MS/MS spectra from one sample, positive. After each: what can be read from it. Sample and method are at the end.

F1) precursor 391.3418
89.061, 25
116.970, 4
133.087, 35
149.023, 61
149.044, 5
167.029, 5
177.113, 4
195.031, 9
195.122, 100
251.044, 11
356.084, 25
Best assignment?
Ion C22H47O5+, likely [M+H]+ of C22H46O5; structure open. Class: Organooxygen compounds. Estimated probability 0.91. RT = 2.7 min.
Fragment ions: 195.122: C8H19O5+ (loss of C14H28)
Structure candidates for C22H46O5 [M+H]+, most likely first: 2-[2-[2-(2-tetradecoxyethoxy)ethoxy]ethoxy]ethanol, CCCCCCCCCCCCCCOCCOCCOCCOCCO, p=0.38; CCCCCCCCCCCCC(C)OCCOCCOCCOCCO (in silico), p=0.03; none of these, p=0.59

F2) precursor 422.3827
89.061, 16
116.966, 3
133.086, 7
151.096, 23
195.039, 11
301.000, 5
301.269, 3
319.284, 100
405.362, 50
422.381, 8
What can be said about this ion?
Ion C23H52NO5+, likely [M+NH4]+ of C23H48O5; structure open. Class: Organooxygen compounds. Estimated probability 0.97. RT = 2.9 min.
Fragment ions: 319.284: C18H39O4+ (loss of C5H13NO); 405.362: C23H49O5+ (loss of NH3); 422.381: C23H52NO5+ precursor

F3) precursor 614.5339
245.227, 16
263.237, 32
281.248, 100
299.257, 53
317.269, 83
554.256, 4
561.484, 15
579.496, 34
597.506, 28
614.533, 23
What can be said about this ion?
Composition C36H72NO6+; not identified further. Estimated probability 0.95. RT = 2.9 min.
Fragment ions: 245.227: C18H29+; 263.237: C18H31O+; 281.248: C18H33O2+; 317.269: C18H37O4+; 614.533: C36H72NO6+ precursor

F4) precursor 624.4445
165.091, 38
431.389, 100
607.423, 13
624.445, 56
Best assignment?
Ion C35H62NO8+, likely [M+NH4]+ of C35H58O8; structure open. Class: Prenol lipids. Estimated probability 1.00. RT = 3.3 min.
Fragment ions: 165.091: C10H13O2+; 431.389: C29H51O2+ (loss of C6H11NO6); 607.423: C35H59O8+ (loss of NH3); 624.445: C35H62NO8+ precursor
Structure candidates for C35H58O8 [M+NH4]+, most likely first: Cc1c(C)c2c(c(C)c1OC1OC(C(=O)O)C(O)C(O)C1O)CCC(C)(CCCC(C)CCCC(C)CCCC(C)C)O2 (in silico), p=0.23; none of these, p=0.77

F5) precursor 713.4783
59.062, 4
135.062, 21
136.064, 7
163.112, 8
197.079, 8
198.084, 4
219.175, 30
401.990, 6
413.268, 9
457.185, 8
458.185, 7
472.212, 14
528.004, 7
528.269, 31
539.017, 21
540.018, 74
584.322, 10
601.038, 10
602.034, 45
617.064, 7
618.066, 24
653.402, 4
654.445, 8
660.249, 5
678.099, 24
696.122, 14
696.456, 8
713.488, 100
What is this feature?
Not annotated. RT = 4.1 min

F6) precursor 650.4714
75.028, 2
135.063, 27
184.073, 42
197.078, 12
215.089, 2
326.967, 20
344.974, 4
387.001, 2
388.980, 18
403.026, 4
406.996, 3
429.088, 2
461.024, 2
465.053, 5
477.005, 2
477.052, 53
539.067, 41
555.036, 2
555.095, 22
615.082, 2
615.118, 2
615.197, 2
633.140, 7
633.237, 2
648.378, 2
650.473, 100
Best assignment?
PC 26:0, C34H68NO8P, [M+H]+; phosphatidylcholine by its class-specific fragments. Only the total of carbons and double bonds is known. RT = 4.5 min.
Fragment ions: 184.073: C5H15NO4P+; 650.473: C34H69NO8P+ precursor

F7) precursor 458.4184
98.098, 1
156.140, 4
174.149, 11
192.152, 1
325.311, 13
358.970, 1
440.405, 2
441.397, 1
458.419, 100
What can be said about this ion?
Ion C27H56NO4+, likely [M+H]+ of C27H55NO4; structure open. Class: Fatty Acyls. Estimated probability 0.94. RT = 5.1 min.
Fragment ions: 156.140: C9H18NO+; 174.149: C9H20NO2+; 325.311: C21H41O2+ (loss of C6H15NO2); 441.397: C27H53O4+ (loss of NH3); 458.419: C27H56NO4+ precursor
Structure candidates for C27H55NO4 [M+H]+, most likely first: CCCCCCCCCCCCCCCCCC(=O)OC(C)CN(CC(C)O)CC(C)O (in silico), p=0.10; none of these, p=0.90

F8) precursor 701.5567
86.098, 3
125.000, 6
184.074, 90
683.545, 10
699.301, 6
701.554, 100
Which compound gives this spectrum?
SM 34:2;O2, C39H77N2O6P, [M+H]+; sphingomyelin by its class-specific fragments. RT = 5.3 min.
Fragment ions: 125.000: C2H6O4P+; 184.074: C5H15NO4P+; 701.554: C39H78N2O6P+ precursor

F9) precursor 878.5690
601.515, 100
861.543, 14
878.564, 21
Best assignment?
Level 3: PI 36:3 | C45H81O13P | [M+NH4]+. RT = 5.6 min

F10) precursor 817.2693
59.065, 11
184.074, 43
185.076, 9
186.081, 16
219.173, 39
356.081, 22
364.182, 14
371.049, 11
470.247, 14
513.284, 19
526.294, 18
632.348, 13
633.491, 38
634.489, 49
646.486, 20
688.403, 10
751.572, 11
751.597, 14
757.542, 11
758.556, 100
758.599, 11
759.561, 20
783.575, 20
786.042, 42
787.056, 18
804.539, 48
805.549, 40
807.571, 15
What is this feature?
Not annotated. RT = 6.0 min

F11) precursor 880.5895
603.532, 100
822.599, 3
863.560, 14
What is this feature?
Ion C45H87NO13P+, likely [M+NH4]+ of C45H83O13P; structure open. Class: Glycerophospholipids. Estimated probability 1.00. RT = 6.0 min

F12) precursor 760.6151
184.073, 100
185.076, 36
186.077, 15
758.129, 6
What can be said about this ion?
Lipid: PC O-35:1 (C43H86NO7P, [M+H]+). Only the total of carbons and double bonds is known. RT = 6.3 min.
Fragment ions: 184.073: C5H15NO4P+

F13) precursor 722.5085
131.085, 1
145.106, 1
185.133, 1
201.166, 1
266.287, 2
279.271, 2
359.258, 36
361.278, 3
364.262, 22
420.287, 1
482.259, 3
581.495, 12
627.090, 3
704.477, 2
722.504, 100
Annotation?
[M+H]+ of C41H72NO7P. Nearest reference: PE O-36:6; the fit is partial. Sum composition; the individual chains are not resolved. Belongs to ether phosphatidylethanolamine. RT = 6.4 min.
Fragment ions: 185.133: C14H17+; 266.287: C18H36N+; 359.258: C23H35O3+; 364.262: C18H39NO4P+

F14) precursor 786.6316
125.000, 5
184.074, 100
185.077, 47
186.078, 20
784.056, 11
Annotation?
Level 4: C45H89NO7P+. RT = 6.4 min.
Fragment ions: 125.000: C2H6O4P+; 184.074: C5H15NO4P+

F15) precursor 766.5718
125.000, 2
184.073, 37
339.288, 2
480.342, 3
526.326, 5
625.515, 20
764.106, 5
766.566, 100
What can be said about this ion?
Level 3: PC O-36:5 | C44H80NO7P | [M+H]+. RT = 6.5 min.
Fragment ions: 125.000: C2H6O4P+; 184.073: C9H12O4+•; 339.288: C21H39O3+

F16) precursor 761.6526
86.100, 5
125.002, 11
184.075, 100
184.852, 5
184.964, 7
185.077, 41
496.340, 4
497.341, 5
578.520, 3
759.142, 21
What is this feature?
SM 38:0;O2, C43H89N2O6P, [M+H]+; sphingomyelin by its class-specific fragments. RT = 6.7 min.
Fragment ions: 184.075: C5H15NO4P+

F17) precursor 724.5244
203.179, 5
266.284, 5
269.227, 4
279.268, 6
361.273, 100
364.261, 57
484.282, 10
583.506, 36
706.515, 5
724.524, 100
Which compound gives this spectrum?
C41H74NO7P, seen as [M+H]+: PE O-36:5. Belongs to ether phosphatidylethanolamine. RT = 6.7 min.
Fragment ions: 203.179: C15H23+; 266.284: C18H36N+; 269.227: C20H29+; 279.268: C19H35O+; 361.273: C23H37O3+; 364.261: C18H39NO4P+; 484.282: C25H43NO6P+; 706.515: C41H73NO6P+ (loss of H2O); 724.524: C41H75NO7P+ precursor

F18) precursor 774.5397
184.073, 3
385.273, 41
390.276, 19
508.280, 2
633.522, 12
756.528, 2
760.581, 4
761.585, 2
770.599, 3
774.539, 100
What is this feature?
Formula only (level 4): ion C45H77NO7P+; adduct uncertain. RT = 6.7 min.
Fragment ions: 184.073: C5H15NO4P+; 390.276: C20H41NO4P+; 774.539: C45H77NO7P+ precursor

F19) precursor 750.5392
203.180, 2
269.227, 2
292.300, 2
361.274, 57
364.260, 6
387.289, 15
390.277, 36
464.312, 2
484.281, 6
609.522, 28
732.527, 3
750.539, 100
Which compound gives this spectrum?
[M+H]+ of PE O-38:6, C43H76NO7P; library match, given at the level the spectrum supports. Compound class: ether phosphatidylethanolamine. RT = 6.8 min.
Fragment ions: 203.180: C15H23+; 269.227: C20H29+; 292.300: C20H38N+; 361.274: C23H37O3+; 364.260: C18H39NO4P+; 387.289: C25H39O3+; 390.277: C20H41NO4P+; 484.281: C25H43NO6P+; 750.539: C43H77NO7P+ precursor

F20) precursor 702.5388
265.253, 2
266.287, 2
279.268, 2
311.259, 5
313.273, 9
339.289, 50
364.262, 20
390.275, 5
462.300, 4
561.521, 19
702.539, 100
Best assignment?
C39H76NO7P, [M+H]+: PE O-34:2 or an isomer (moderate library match). (ether phosphatidylethanolamine). RT = 7.2 min.
Fragment ions: 265.253: C18H33O+; 311.259: C19H35O3+; 313.273: C19H37O3+; 339.289: C21H39O3+; 364.262: C18H39NO4P+; 702.539: C39H77NO7P+ precursor

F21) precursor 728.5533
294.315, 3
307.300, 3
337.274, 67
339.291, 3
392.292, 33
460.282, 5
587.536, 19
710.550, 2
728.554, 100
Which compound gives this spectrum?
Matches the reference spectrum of PE O-36:3: C41H78NO7P, ion [M+H]+. Belongs to ether phosphatidylethanolamine. RT = 7.3 min.
Fragment ions: 294.315: C20H40N+; 337.274: C21H37O3+; 392.292: C20H43NO4P+; 710.550: C41H77NO6P+ (loss of H2O); 728.554: C41H79NO7P+ precursor

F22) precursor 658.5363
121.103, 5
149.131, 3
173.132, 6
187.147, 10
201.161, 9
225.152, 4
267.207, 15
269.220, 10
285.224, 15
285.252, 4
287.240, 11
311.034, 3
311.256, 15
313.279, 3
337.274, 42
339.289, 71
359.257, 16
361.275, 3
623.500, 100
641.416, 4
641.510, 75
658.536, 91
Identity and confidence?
C39H73NNaO5+ fits the precursor and fragments; [M+Na]+ of C39H73NO5. Structure not assigned. RT = 7.4 min.
Fragment ions: 173.132: C13H17+; 285.224: C20H29O+; 287.240: C20H31O+; 311.256: C17H36NaO3+; 359.257: C21H36NaO3+; 641.510: C39H70NaO5+ (loss of NH3); 658.536: C39H73NNaO5+ precursor

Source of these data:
Method: positive ion mode
Run type: pooled QC
Project: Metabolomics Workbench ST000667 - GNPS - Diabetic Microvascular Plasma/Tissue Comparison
